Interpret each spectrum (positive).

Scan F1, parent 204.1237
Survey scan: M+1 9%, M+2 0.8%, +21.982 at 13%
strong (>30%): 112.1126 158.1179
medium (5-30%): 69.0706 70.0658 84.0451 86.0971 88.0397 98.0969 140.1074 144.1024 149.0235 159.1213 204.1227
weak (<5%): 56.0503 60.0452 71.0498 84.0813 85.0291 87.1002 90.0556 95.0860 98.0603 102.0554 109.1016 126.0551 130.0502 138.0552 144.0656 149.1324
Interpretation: The ion is C9H18NO4+. Likely class: Carboxylic acids and derivatives. Estimated probability 1.00. Observed at 1.7 min. Energy setting: 40.
Peaks:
- 69.0706 C5H9+
- 70.0658 C4H8N+
- 84.0451 C4H6NO+
- 84.0813 C5H10N+
- 86.0971 C5H12N+
- 88.0397 C3H6NO2+
- 98.0969 C6H12N+
- 112.1126 C7H14N+
- 126.0551 C6H8NO2+
- 138.0552 C7H8NO2+
- 140.1074 C8H14NO+
- 144.1024 C7H14NO2+
- 158.1179 C8H16NO2+
- 204.1227 C9H18NO4+ precursor

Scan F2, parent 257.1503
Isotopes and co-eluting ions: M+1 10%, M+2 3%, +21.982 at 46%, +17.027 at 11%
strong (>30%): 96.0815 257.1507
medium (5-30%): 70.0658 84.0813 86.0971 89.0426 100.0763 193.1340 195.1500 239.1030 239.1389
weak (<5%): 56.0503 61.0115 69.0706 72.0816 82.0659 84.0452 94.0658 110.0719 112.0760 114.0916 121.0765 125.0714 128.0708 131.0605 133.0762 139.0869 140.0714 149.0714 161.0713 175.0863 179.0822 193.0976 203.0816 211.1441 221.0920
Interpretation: Tentative composition C12H21N2O4+. Estimated probability 0.54. Observed at 1.9 min. Energy setting: 40.
Peaks:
- 70.0658 C4H8N+
- 72.0816 C4H10N+
- 84.0813 C5H10N+
- 86.0971 C5H12N+
- 94.0658 C6H8N+
- 96.0815 C6H10N+
- 100.0763 C5H10NO+
- 193.1340 C11H17N2O+
- 195.1500 C11H19N2O+
- 211.1441 C11H19N2O2+
- 239.1389 C12H19N2O3+
- 257.1507 C12H21N2O4+ precursor

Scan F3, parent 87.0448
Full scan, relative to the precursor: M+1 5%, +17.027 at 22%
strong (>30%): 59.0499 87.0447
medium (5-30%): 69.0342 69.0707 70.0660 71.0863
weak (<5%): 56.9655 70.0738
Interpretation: The ion is C4H7O2+. Estimated probability 0.91. Observed at 1.8 min. Energy setting: 40.
Structure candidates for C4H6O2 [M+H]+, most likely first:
- CC(=O)C(C)=O (14%)
- 2-methoxycyclopropan-1-one, COC1CC1=O (7%)
- 3,3-dimethyloxiran-2-one, CC1(C)OC1=O (7%)
- 3-methoxyprop-1-yn-1-ol, COCC#CO (6%)
- 2-ethoxyethynol, CCOC#CO (4%)
- not listed (62%)
Peaks:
- 59.0499 C3H7O+
- 69.0342 C4H5O+
- 87.0447 C4H7O2+ precursor

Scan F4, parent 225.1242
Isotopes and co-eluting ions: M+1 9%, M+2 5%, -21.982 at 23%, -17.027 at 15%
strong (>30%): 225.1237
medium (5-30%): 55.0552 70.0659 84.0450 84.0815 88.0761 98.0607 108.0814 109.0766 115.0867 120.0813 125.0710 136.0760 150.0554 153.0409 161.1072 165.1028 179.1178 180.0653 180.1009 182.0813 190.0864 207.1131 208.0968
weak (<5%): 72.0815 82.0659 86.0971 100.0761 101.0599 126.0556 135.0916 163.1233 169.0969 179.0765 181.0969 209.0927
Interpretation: Tentative composition C11H17N2O3+. Estimated probability 0.80. Observed at 1.7 min. Energy setting: 40.
Peaks:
- 55.0552 C4H7+
- 70.0659 C4H8N+
- 72.0815 C4H10N+
- 82.0659 C5H8N+
- 84.0450 C4H6NO+
- 84.0815 C5H10N+
- 86.0971 C5H12N+
- 88.0761 C4H10NO+
- 98.0607 C5H8NO+
- 100.0761 C5H10NO+
- 101.0599 C5H9O2+
- 108.0814 C7H10N+
- 109.0766 C6H9N2+
- 115.0867 C5H11N2O+
- 120.0813 C8H10N+
- 125.0710 C6H9N2O+
- 126.0556 C6H8NO2+
- 135.0916 C8H11N2+
- 136.0760 C8H10NO+
- 150.0554 C8H8NO2+
- 161.1072 C10H13N2+
- 163.1233 C10H15N2+
- 165.1028 C9H13N2O+
- 169.0969 C8H13N2O2+
- 179.1178 C10H15N2O+
- 180.0653 C9H10NO3+
- 182.0813 C9H12NO3+
- 190.0864 C11H12NO2+
- 207.1131 C11H15N2O2+
- 208.0968 C11H14NO3+
- 209.0927 C10H13N2O3+
- 225.1237 C11H17N2O3+ precursor

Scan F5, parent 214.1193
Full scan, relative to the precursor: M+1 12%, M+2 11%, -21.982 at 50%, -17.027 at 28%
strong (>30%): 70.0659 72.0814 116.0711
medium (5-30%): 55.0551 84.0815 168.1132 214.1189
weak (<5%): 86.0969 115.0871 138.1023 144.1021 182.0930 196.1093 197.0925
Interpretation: C9H16N3O3+; most likely C9H15N3O3 as [M+H]+. No structure assigned. Estimated probability 0.82. Observed at 1.8 min. Energy setting: 40.
Structure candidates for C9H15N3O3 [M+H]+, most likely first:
- 2-[(2S,5S)-3,6-dioxo-5-propan-2-ylpiperazin-2-yl]acetamide, CC(C)C1NC(=O)C(CC(N)=O)NC1=O (in silico) (12%)
- not listed (88%)
Peaks:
- 55.0551 C4H7+
- 70.0659 C4H8N+
- 72.0814 C4H10N+
- 84.0815 C5H10N+
- 116.0711 C5H10NO2+
- 168.1132 C8H14N3O+
- 182.0930 C8H12N3O2+
- 214.1189 C9H16N3O3+ precursor

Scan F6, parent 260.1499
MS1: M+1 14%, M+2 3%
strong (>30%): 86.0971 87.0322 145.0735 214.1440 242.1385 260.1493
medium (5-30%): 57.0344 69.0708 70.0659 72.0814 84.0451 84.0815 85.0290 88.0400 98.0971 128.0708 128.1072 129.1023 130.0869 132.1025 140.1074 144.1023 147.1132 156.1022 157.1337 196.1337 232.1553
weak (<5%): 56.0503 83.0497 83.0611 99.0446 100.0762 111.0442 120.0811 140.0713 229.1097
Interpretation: The ion is C12H22NO5+. Likely class: Carboxylic acids and derivatives. Estimated probability 0.98. Observed at 1.9 min. Energy setting: 40.
Peaks:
- 56.0503 C3H6N+
- 57.0344 C3H5O+
- 69.0708 C5H9+
- 70.0659 C4H8N+
- 72.0814 C4H10N+
- 83.0497 C5H7O+
- 84.0451 C4H6NO+
- 84.0815 C5H10N+
- 85.0290 C4H5O2+
- 86.0971 C5H12N+
- 88.0400 C3H6NO2+
- 98.0971 C6H12N+
- 111.0442 C6H7O2+
- 120.0811 C8H10N+
- 128.0708 C6H10NO2+
- 128.1072 C7H14NO+
- 130.0869 C6H12NO2+
- 132.1025 C6H14NO2+
- 140.0713 C7H10NO2+
- 140.1074 C8H14NO+
- 144.1023 C7H14NO2+
- 156.1022 C8H14NO2+
- 196.1337 C11H18NO2+
- 214.1440 C11H20NO3+
- 232.1553 C11H22NO4+
- 242.1385 C12H20NO4+
- 260.1493 C12H22NO5+ precursor

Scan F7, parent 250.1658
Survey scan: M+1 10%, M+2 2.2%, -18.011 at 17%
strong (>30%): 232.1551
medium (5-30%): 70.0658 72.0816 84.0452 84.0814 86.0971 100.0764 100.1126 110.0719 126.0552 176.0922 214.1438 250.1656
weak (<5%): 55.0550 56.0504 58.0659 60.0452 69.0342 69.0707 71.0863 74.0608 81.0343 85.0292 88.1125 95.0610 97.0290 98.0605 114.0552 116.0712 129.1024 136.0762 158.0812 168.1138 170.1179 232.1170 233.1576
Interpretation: C11H24NO5+; most likely C11H23NO5 as [M+H]+. No structure assigned. Estimated probability 0.88. Observed at 1.8 min. Energy setting: 40.
Peaks:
- 70.0658 C4H8N+
- 72.0816 C4H10N+
- 84.0452 C4H6NO+
- 84.0814 C5H10N+
- 86.0971 C5H12N+
- 100.0764 C5H10NO+
- 100.1126 C6H14N+
- 126.0552 C6H8NO2+
- 176.0922 C7H14NO4+
- 214.1438 C11H20NO3+
- 232.1551 C11H22NO4+
- 250.1656 C11H24NO5+ precursor

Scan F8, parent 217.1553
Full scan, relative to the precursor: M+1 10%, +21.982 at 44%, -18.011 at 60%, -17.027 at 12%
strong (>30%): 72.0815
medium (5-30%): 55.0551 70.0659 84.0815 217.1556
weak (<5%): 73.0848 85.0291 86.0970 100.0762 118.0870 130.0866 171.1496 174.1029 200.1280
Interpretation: C10H21N2O3+; most likely C10H20N2O3 as [M+H]+. No structure assigned. Estimated probability 0.96. Observed at 1.7 min. Energy setting: 40.
Structure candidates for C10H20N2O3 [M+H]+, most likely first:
- Valylvaline, CC(C)C(N)C(=O)NC(C(=O)O)C(C)C (18%)
- 2-(2-aminopentanoylamino)-3-methylbutanoic acid, CCCC(N)C(=O)NC(C(=O)O)C(C)C (4%)
- not listed (78%)
Peaks:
- 55.0551 C4H7+
- 70.0659 C4H8N+
- 72.0815 C4H10N+
- 84.0815 C5H10N+
- 100.0762 C5H10NO+
- 217.1556 C10H21N2O3+ precursor

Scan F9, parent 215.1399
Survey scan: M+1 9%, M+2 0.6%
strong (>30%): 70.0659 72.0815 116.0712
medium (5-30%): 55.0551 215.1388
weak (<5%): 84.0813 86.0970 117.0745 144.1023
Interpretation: Level 2: Valylproline | C10H18N2O3 | [M+H]+ | CC(C)C(N)C(=O)N1CCCC1C(=O)O. Observed at 1.8 min. Energy setting: 40.
Peaks:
- 55.0551 C4H7+
- 70.0659 C4H8N+ pyrrolinium (proline/pyrrolidine immonium)
- 72.0815 C4H10N+ valine immonium
- 84.0813 C5H10N+
- 86.0970 C5H12N+
- 116.0712 C5H10NO2+ (*N1CCCC1C(=O)O)
- 215.1388 C10H19N2O3+ precursor

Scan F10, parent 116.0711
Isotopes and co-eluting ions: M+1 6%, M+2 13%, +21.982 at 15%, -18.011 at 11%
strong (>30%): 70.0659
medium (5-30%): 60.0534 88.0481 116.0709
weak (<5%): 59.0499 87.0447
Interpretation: The ion is C5H10NO2+. May be an in-source fragment. Estimated probability 1.00. Possibly an in-source product of F5. Observed at 1.8 min. Energy setting: 40.
Peaks:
- 59.0499 C3H7O+
- 70.0659 C4H8N+
- 116.0709 C5H10NO2+ precursor

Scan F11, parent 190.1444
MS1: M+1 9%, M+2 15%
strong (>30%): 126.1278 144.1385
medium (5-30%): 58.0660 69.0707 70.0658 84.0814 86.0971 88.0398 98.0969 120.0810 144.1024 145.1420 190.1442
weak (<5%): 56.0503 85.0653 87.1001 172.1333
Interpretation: C9H20NO3+; most likely C9H19NO3 as [M+H]+. No structure assigned. Estimated probability 0.96. Observed at 1.7 min. Energy setting: 40.
Structure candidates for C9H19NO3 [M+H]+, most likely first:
- CCC(C)C(NC(C)CO)C(=O)O (10%)
- not listed (90%)
Peaks:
- 58.0660 C3H8N+
- 69.0707 C5H9+
- 70.0658 C4H8N+
- 84.0814 C5H10N+
- 86.0971 C5H12N+
- 88.0398 C3H6NO2+
- 98.0969 C6H12N+
- 120.0810 C8H10N+
- 126.1278 C8H16N+
- 144.1024 C7H14NO2+
- 144.1385 C8H18NO+
- 172.1333 C9H18NO2+
- 190.1442 C9H20NO3+ precursor

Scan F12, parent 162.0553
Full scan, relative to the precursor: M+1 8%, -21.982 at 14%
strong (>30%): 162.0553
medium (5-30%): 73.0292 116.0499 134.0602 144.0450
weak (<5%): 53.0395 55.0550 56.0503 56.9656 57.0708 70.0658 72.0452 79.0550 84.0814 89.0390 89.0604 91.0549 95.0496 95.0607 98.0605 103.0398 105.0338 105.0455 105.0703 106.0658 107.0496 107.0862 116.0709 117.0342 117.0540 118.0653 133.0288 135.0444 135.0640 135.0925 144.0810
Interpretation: C9H8NO2+; most likely C9H7NO2 as [M+H]+. No structure assigned. Estimated probability 0.82. Observed at 1.9 min. Energy setting: 40.
Peaks:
- 53.0395 C4H5+
- 73.0292 C3H5O2+
- 79.0550 C6H7+
- 89.0390 C7H5+
- 91.0549 C7H7+
- 95.0496 C6H7O+
- 106.0658 C7H8N+
- 107.0496 C7H7O+
- 116.0499 C8H6N+
- 133.0288 C8H5O2+
- 134.0602 C8H8NO+
- 135.0444 C8H7O2+
- 144.0450 C9H6NO+
- 162.0553 C9H8NO2+ precursor

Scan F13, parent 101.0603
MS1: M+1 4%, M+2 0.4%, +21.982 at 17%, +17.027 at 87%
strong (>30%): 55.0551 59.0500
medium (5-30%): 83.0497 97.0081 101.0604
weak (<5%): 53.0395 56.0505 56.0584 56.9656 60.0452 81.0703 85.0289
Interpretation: The ion is C5H9O2+. Estimated probability 1.00. Observed at 1.8 min. Energy setting: 40.
Peaks:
- 55.0551 C4H7+
- 59.0500 C3H7O+
- 83.0497 C5H7O+
- 101.0604 C5H9O2+ precursor

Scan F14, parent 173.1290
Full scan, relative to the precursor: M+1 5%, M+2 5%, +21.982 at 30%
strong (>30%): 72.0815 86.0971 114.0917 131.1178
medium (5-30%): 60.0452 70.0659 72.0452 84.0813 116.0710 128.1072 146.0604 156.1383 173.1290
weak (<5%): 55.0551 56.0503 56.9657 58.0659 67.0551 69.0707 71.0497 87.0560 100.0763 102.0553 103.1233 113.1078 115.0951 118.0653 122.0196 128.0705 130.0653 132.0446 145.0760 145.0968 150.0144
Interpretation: The ion is C8H17N2O2+. Likely class: Carboxylic acids and derivatives. Estimated probability 1.00. Observed at 1.9 min. Energy setting: 40.
Peaks:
- 60.0452 C2H6NO+
- 70.0659 C4H8N+
- 71.0497 C4H7O+
- 72.0452 C3H6NO+
- 72.0815 C4H10N+
- 84.0813 C5H10N+
- 86.0971 C5H12N+
- 102.0553 C4H8NO2+
- 114.0917 C6H12NO+
- 116.0710 C5H10NO2+
- 128.1072 C7H14NO+
- 131.1178 C6H15N2O+
- 173.1290 C8H17N2O2+ precursor

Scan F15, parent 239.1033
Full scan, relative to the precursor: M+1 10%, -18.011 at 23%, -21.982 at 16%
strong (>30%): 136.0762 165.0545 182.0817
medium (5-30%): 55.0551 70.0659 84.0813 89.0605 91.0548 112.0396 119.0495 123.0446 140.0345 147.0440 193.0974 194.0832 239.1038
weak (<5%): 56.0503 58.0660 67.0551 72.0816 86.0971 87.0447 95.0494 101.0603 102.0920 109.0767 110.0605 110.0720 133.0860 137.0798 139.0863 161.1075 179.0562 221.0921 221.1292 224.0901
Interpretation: Tentative: Gly-Tyr (C11H14N2O4, [M+H]+), NCC(O)=NC(Cc1ccc(O)cc1)C(=O)O, or a close isomer. Observed at 1.7 min. Energy setting: 40.
Peaks:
- 70.0659 C4H8N+
- 72.0816 C4H10N+
- 84.0813 C5H10N+
- 86.0971 C5H12N+
- 91.0548 C7H7+
- 119.0495 C8H7O+
- 123.0446 C7H7O2+
- 136.0762 C8H10NO+
- 140.0345 C6H6NO3+
- 147.0440 C9H7O2+
- 165.0545 C9H9O3+
- 182.0817 C9H12NO3+
- 193.0974 C10H13N2O2+
- 221.0921 C11H13N2O3+
- 239.1038 C11H15N2O4+ precursor

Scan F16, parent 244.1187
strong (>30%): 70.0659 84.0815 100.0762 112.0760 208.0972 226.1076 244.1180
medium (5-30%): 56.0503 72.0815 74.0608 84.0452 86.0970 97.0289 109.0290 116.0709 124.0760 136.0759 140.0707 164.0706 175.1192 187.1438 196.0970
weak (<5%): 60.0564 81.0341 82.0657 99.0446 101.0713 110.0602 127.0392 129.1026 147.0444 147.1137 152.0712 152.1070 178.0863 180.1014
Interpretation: The ion is C11H18NO5+. Estimated probability 0.99. Observed at 1.9 min. Energy setting: 40.
Structure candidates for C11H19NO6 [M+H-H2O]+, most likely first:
- O=C1CCCCN1CC1(O)OC(CO)C(O)C1O (in silico) (9%)
- O=C1CCCCN1CC1(O)OCC(O)C(O)C1O (in silico) (4%)
- not listed (87%)
Peaks:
- 56.0503 C3H6N+
- 70.0659 C4H8N+
- 72.0815 C4H10N+
- 74.0608 C3H8NO+
- 81.0341 C5H5O+
- 82.0657 C5H8N+
- 84.0452 C4H6NO+
- 84.0815 C5H10N+
- 86.0970 C5H12N+
- 97.0289 C5H5O2+
- 99.0446 C5H7O2+
- 100.0762 C5H10NO+
- 109.0290 C6H5O2+
- 110.0602 C6H8NO+
- 112.0760 C6H10NO+
- 116.0709 C5H10NO2+
- 124.0760 C7H10NO+
- 127.0392 C6H7O3+
- 136.0759 C8H10NO+
- 140.0707 C7H10NO2+
- 147.0444 C9H7O2+
- 152.0712 C8H10NO2+
- 152.1070 C9H14NO+
- 164.0706 C9H10NO2+
- 178.0863 C10H12NO2+
- 196.0970 C10H14NO3+
- 208.0972 C11H14NO3+
- 226.1076 C11H16NO4+
- 244.1180 C11H18NO5+ precursor

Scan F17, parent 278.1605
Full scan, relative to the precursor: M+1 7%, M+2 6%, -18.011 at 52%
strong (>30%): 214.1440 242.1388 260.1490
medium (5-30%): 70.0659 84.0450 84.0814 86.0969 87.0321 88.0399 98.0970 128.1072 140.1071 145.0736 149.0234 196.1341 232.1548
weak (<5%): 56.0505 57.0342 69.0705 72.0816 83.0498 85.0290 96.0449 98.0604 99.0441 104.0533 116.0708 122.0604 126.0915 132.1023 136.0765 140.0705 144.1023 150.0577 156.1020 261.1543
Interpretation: C12H24NO6+; most likely C12H23NO6 as [M+H]+. No structure assigned. Estimated probability 0.96. Observed at 1.9 min. Energy setting: 40.
Peaks:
- 69.0705 C5H9+
- 70.0659 C4H8N+
- 84.0450 C4H6NO+
- 84.0814 C5H10N+
- 85.0290 C4H5O2+
- 86.0969 C5H12N+
- 88.0399 C3H6NO2+
- 98.0970 C6H12N+
- 128.1072 C7H14NO+
- 140.1071 C8H14NO+
- 149.0234 C8H5O3+
- 156.1020 C8H14NO2+
- 196.1341 C11H18NO2+
- 214.1440 C11H20NO3+
- 232.1548 C11H22NO4+
- 242.1388 C12H20NO4+
- 260.1490 C12H22NO5+

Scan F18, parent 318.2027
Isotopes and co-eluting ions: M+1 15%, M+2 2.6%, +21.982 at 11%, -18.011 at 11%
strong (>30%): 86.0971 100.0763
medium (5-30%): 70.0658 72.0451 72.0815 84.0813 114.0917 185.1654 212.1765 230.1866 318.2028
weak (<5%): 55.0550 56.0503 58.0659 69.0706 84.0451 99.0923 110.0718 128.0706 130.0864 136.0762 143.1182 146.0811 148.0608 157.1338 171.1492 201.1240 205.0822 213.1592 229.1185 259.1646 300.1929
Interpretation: The ion is C14H28N3O5+. Estimated probability 0.98. Observed at 1.9 min. Energy setting: 40.
Peaks:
- 70.0658 C4H8N+
- 72.0451 C3H6NO+
- 72.0815 C4H10N+
- 84.0813 C5H10N+
- 86.0971 C5H12N+
- 100.0763 C5H10NO+
- 114.0917 C6H12NO+
- 143.1182 C7H15N2O+
- 146.0811 C6H12NO3+
- 185.1654 C10H21N2O+
- 212.1765 C11H22N3O+
- 230.1866 C11H24N3O2+
- 318.2028 C14H28N3O5+ precursor

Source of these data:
Source: Mus musculus
Mass spectrometer: ABI Sciex 5600 TripleTOF
Material: Feces
Treatment: ovariectomy plus saline injection
This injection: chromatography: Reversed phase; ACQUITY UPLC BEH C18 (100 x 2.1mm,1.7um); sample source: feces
Study: Irisin promotes bone tissue repair and intestinal protection in osteoporotic mice
